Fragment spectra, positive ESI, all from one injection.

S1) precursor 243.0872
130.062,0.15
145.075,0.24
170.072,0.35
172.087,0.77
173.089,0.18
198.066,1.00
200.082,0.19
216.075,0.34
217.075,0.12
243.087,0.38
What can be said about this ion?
Formula C12H10N4O2, ion [M+H]+. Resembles lumichrome (c12nc3cc(C)c(C)cc3nc1[nH]c(=O)[nH]c2=O) but not peak for peak; possibly an isomer. (Organoheterocyclic compounds > Pteridines and derivatives). Eluted at 218 s.

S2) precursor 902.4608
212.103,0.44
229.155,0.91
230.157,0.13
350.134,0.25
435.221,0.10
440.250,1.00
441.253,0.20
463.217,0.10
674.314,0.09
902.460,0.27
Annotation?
C42H64N9O13+; most likely C42H63N9O13 as [M+H]+. No structure assigned. Likely class: Peptidomimetics. Estimated probability 0.91. Eluted at 221 s.
Possible structures for C42H63N9O13 [M+H]+ (probability): CCC(C)C(NC(=O)C1CCCN1C(=O)C(CC(N)=O)NC(=O)C1CCCN1C(=O)C(NC(=O)C(CC(=O)O)NC(=O)C(CO)NC(=O)C(N)Cc1ccccc1)C(C)CC)C(=O)O, p=14%; other, p=86%

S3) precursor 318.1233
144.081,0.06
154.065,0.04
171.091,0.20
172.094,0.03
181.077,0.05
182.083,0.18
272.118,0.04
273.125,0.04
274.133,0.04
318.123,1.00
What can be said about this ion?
Ion formula C19H16N3O2+; adduct and structure open. Estimated probability 0.95. Eluted at 224 s.

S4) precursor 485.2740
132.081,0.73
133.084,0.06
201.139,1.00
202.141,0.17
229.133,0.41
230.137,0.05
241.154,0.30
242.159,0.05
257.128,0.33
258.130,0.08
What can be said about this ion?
C26H37N4O5+; most likely C26H36N4O5 as [M+H]+. No structure assigned. Likely class: Carboxylic acids and derivatives. Estimated probability 0.93. Eluted at 234 s.

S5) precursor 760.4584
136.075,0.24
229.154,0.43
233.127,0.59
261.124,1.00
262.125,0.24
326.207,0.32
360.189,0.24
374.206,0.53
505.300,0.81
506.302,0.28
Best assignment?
C38H62N7O9+; most likely C38H61N7O9 as [M+H]+. No structure assigned. Estimated probability 0.93. Eluted at 250 s.

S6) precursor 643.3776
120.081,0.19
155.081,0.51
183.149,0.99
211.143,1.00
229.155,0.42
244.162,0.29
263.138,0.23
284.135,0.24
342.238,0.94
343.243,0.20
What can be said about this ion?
C33H51N6O7+; most likely C33H50N6O7 as [M+H]+. No structure assigned. Likely class: Polypeptides. Estimated probability 0.94. Eluted at 251 s.
Possible structures for C33H50N6O7 [M+H]+ (probability): CCC(C)C(NC(=O)C1CCCN1C(=O)C(Cc1ccccc1)NC(=O)C1CCCN1C(=O)CN)C(=O)NC(CC(C)C)C(=O)O, p=19%; CCC(C)C(NC(=O)C(NC(=O)C1CCCN1C(=O)C(Cc1ccccc1)NC(=O)C1CCCN1C(=O)CN)C(C)CC)C(=O)O, p=14%; other, p=67%

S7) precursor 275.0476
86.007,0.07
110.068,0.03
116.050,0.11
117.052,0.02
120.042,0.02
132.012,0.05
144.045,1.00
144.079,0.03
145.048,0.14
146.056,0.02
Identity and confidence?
C13H11N2O3S+; most likely C13H10N2O3S as [M+H]+. No structure assigned. Estimated probability 0.94. Eluted at 264 s.
Possible structures for C13H10N2O3S [M+H]+ (probability): Indolokine A4, O=C(C1=NC(C(=O)O)CS1)c1c[nH]c2ccccc12, p=49%; other, p=51%

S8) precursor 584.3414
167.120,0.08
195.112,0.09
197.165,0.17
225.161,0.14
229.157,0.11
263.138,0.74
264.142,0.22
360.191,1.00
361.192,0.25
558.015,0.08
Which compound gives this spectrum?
C31H46N5O6+; most likely C31H45N5O6 as [M+H]+. No structure assigned. Likely class: Polypeptides. Estimated probability 0.92. Eluted at 266 s.

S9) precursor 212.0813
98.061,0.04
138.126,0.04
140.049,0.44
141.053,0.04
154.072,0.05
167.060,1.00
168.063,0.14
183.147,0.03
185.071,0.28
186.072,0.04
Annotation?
C12H10N3O+; most likely C12H9N3O as [M+H]+. No structure assigned. Estimated probability 0.96. Eluted at 272 s.
Possible structures for C12H9N3O [M+H]+ (probability): 9H-Pyrido[3,4-b]indole-1-carboxamide, NC(=O)c1nccc2c1[nH]c1ccccc12, p=32%; 9H-pyrido[3,4-b]indole-3-carboxamide, NC(=O)c1cc2c(cn1)[nH]c1ccccc12, p=11%; 1H-indeno[1,2-b]pyrazine-2-carboxamide, NC(=O)c1cnc2c3ccccc3cc-2[nH]1, p=5%; other, p=52%

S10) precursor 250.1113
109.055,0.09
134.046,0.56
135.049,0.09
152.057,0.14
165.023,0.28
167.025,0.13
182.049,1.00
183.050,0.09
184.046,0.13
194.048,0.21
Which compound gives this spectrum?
C11H16N5S+; most likely C11H15N5S as [M+H]+. No structure assigned. Likely class: Imidazopyrimidines. Estimated probability 0.94. Eluted at 273 s.
Possible structures for C11H15N5S [M+H]+ (probability): N-(3-methylbut-2-enyl)-2-methylsulfanyl-7H-purin-6-amine, CSc1nc(NCC=C(C)C)c2[nH]cnc2n1, p=34%; other, p=66%

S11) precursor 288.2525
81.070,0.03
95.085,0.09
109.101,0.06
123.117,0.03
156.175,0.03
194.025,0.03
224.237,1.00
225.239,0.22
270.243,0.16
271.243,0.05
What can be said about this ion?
C16H34NO3+; most likely C16H33NO3 as [M+H]+. No structure assigned. Estimated probability 0.96. Eluted at 318 s.
Possible structures for C16H33NO3 [M+H]+ (probability): CCCCCCCCCCCCCC(O)C(N)C(=O)O (in silico), p=8%; NC(CCCCCCCCCCCCCCO)C(=O)O (in silico), p=5%; other, p=87%

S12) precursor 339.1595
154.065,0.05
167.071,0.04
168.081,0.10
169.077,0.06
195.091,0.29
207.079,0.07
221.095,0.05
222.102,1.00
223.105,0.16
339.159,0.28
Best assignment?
C22H19N4+; most likely C22H18N4 as [M+H]+. No structure assigned. Likely class: Indoles and derivatives. Estimated probability 0.99. Eluted at 342 s.
Possible structures for C22H18N4 [M+H]+ (probability): 2,5-bis(3-indolylmethyl)pyrazine, c1ccc2c(Cc3cnc(Cc4c[nH]c5ccccc45)cn3)c[nH]c2c1, p=45%; other, p=55%

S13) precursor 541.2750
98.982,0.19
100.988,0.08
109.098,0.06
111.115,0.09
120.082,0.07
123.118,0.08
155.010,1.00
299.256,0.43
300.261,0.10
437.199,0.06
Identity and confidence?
Ion formula C24H46O11P+; adduct and structure open. Another ion of the same compound would help confirm this. Estimated probability 0.95. Eluted at 355 s.

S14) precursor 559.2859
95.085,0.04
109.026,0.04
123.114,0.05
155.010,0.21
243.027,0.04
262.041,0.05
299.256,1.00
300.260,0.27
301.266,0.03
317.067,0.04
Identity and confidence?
C24H48O12P+; most likely C24H47O12P as [M+H]+. No structure assigned. Likely class: Glycerophospholipids. Estimated probability 0.93. Eluted at 357 s.

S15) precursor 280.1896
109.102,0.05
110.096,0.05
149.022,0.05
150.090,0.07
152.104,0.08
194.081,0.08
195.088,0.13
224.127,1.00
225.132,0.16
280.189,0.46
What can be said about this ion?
C16H26NO3+; most likely C16H25NO3 as [M+H]+. No structure assigned. Estimated probability 0.92. Eluted at 393 s.

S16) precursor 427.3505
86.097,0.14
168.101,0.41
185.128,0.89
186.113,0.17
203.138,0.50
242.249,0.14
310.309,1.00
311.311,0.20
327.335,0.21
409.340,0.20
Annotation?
C24H47N2O4+; most likely C24H46N2O4 as [M+H]+. No structure assigned. Likely class: Fatty Acyls. Estimated probability 0.94. Eluted at 421 s.
Possible structures for C24H46N2O4 [M+H]+ (probability): CCCCCCCCCCCCCCC(=O)NCCCCCNC(=O)CCC(=O)O (in silico), p=9%; 4-[2-(octadecanoylamino)ethylamino]-4-oxobutanoic acid, CCCCCCCCCCCCCCCCCC(=O)NCCNC(=O)CCC(=O)O, p=7%; other, p=84%

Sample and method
Source given for the study: environmental samples
Instrument: maXis
Preparation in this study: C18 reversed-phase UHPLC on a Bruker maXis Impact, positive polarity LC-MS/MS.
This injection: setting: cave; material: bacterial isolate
Dataset: Cave Bacteria Metabolic Profiling
MassIVE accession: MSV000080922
